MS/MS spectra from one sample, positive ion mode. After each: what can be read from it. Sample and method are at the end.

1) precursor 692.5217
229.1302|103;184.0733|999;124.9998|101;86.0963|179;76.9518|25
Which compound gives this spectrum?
Level 3: PC 29:0 | C37H74NO8P | [M+H]+. Sum composition; the individual chains are not resolved. CE 30.
Assigned peaks: m/z 86.0963 C5H12N+; m/z 124.9998 C2H6O4P+; m/z 184.0733 C5H15NO4P+

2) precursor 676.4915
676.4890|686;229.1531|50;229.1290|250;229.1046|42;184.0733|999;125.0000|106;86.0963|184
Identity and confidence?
Fragments are those of a phosphatidylcholine. Mass fits PC 28:1, C36H70NO8P, as [M+H]+. CE 30.
Assigned peaks: m/z 86.0963 C5H12N+; m/z 125.0000 C2H6O4P+; m/z 184.0733 C5H15NO4P+; m/z 676.4890 C36H71NO8P+ precursor

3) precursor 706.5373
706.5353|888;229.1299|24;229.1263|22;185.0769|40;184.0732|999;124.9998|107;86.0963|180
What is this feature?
phosphatidylcholine; PC 30:0; C38H76NO8P; [M+H]+. CE 30.
Assigned peaks: m/z 86.0963 C5H12N+; m/z 124.9998 C2H6O4P+; m/z 184.0732 C5H15NO4P+; m/z 706.5353 C38H77NO8P+ precursor

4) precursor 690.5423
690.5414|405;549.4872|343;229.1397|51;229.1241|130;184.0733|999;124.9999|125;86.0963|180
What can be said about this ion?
Lipid: PC O-30:1 (C38H76NO7P, [M+H]+). CE 30.
Assigned peaks: m/z 86.0963 C5H12N+; m/z 124.9999 C2H6O4P+; m/z 184.0733 C5H15NO4P+; m/z 549.4872 C35H65O4+; m/z 690.5414 C38H77NO7P+ precursor

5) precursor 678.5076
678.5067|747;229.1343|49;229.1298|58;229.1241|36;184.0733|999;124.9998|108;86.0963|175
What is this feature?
phosphatidylcholine; PC 28:0; C36H72NO8P; [M+H]+. CE 30.
Assigned peaks: m/z 86.0963 C5H12N+; m/z 124.9998 C2H6O4P+; m/z 184.0733 C5H15NO4P+; m/z 678.5067 C36H73NO8P+ precursor

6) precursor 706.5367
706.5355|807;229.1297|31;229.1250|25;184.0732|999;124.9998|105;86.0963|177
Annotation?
Lipid: PC 30:0 (C38H76NO8P, [M+H]+). Sum composition; the individual chains are not resolved. CE 30.
Assigned peaks: m/z 86.0963 C5H12N+; m/z 124.9998 C2H6O4P+; m/z 184.0732 C5H15NO4P+; m/z 706.5355 C38H77NO8P+ precursor

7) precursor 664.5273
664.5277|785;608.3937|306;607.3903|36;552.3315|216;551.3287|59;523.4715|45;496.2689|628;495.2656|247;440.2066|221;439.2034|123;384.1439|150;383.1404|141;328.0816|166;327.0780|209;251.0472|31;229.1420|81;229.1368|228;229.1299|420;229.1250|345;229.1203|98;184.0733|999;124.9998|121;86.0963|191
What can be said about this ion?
Level 3: PC O-28:0 | C36H74NO7P | [M+H]+. Only the total of carbons and double bonds is known. CE 30.
Assigned peaks: m/z 86.0963 C5H12N+; m/z 124.9998 C2H6O4P+; m/z 184.0733 C5H15NO4P+; m/z 523.4715 C33H63O4+; m/z 664.5277 C36H75NO7P+ precursor

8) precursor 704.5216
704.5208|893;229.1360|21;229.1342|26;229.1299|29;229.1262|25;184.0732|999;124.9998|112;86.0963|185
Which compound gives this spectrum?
Lipid: PC 30:1 (C38H74NO8P, [M+H]+). CE 30.
Assigned peaks: m/z 86.0963 C5H12N+; m/z 124.9998 C2H6O4P+; m/z 184.0732 C5H15NO4P+; m/z 704.5208 C38H75NO8P+ precursor

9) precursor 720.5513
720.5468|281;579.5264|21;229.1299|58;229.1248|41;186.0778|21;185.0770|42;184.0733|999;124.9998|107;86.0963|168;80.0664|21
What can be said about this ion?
Lipid: PC 31:0 (C39H78NO8P, [M+H]+). CE 30.
Assigned peaks: m/z 86.0963 C5H12N+; m/z 124.9998 C2H6O4P+; m/z 184.0733 C5H15NO4P+; m/z 720.5468 C39H79NO8P+ precursor

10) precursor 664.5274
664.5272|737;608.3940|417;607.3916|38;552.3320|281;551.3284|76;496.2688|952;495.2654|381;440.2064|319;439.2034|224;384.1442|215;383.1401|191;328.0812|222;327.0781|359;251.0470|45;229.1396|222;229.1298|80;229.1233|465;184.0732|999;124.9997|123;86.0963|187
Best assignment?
[M+H]+ of PC O-28:0, C36H74NO7P (rule-based lipid annotation). Only the total of carbons and double bonds is known. CE 30.
Assigned peaks: m/z 86.0963 C5H12N+; m/z 124.9997 C2H6O4P+; m/z 184.0732 C5H15NO4P+; m/z 664.5272 C36H75NO7P+ precursor

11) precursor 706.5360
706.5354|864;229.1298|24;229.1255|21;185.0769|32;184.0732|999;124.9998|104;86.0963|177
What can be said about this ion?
PC 30:0, C38H76NO8P, [M+H]+; phosphatidylcholine by its class-specific fragments. CE 30.
Assigned peaks: m/z 86.0963 C5H12N+; m/z 124.9998 C2H6O4P+; m/z 184.0732 C5H15NO4P+; m/z 706.5354 C38H77NO8P+ precursor

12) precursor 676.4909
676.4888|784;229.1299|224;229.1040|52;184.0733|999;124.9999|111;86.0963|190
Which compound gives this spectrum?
Lipid: PC 28:1 (C36H70NO8P, [M+H]+). CE 30.
Assigned peaks: m/z 86.0963 C5H12N+; m/z 124.9999 C2H6O4P+; m/z 184.0733 C5H15NO4P+; m/z 676.4888 C36H71NO8P+ precursor

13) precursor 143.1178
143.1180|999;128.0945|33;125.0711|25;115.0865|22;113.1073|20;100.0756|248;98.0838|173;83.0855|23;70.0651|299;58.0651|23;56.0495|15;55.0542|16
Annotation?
The ion is C7H15N2O+. May be an in-source fragment. CE 30.
Assigned peaks: m/z 55.0542 C4H7+ (C3H8N2O lost); m/z 56.0495 C3H6N+ (C4H9NO lost); m/z 58.0651 C3H8N+ (C4H7NO lost); m/z 70.0651 C4H8N+ (C3H7NO lost); m/z 83.0855 C6H11+ (CH4N2O lost); m/z 100.0756 C5H10NO+ (C2H5N lost); m/z 113.1073 C6H13N2+ (CH2O lost); m/z 115.0865 C5H11N2O+ (C2H4 lost); m/z 143.1180 C7H15N2O+ precursor

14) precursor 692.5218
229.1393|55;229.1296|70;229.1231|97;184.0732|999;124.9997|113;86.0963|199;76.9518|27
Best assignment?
[M+H]+ of PC 29:0, C37H74NO8P (rule-based lipid annotation). CE 30.
Assigned peaks: m/z 86.0963 C5H12N+; m/z 124.9997 C2H6O4P+; m/z 184.0732 C5H15NO4P+

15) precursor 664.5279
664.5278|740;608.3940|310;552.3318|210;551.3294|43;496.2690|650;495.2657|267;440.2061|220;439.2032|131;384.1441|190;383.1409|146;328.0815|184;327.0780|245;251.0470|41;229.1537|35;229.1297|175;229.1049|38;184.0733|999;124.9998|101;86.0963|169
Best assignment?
ether phosphatidylcholine; PC O-28:0; C36H74NO7P; [M+H]+. CE 30.
Assigned peaks: m/z 86.0963 C5H12N+; m/z 124.9998 C2H6O4P+; m/z 184.0733 C5H15NO4P+; m/z 664.5278 C36H75NO7P+ precursor

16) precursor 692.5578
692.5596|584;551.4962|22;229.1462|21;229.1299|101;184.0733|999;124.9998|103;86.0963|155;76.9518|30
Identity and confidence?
Level 3: PC O-30:0 | C38H78NO7P | [M+H]+. Only the total of carbons and double bonds is known. CE 30.
Assigned peaks: m/z 86.0963 C5H12N+; m/z 124.9998 C2H6O4P+; m/z 184.0733 C5H15NO4P+; m/z 692.5596 C38H79NO7P+ precursor

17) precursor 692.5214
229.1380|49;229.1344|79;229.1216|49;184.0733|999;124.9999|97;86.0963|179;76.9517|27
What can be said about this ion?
Lipid: PC 29:0 (C37H74NO8P, [M+H]+). CE 30.
Assigned peaks: m/z 86.0963 C5H12N+; m/z 124.9999 C2H6O4P+; m/z 184.0733 C5H15NO4P+

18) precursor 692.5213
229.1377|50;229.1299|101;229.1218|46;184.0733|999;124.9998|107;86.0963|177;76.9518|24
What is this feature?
Level 3: PC 29:0 | C37H74NO8P | [M+H]+. CE 30.
Assigned peaks: m/z 86.0963 C5H12N+; m/z 124.9998 C2H6O4P+; m/z 184.0733 C5H15NO4P+
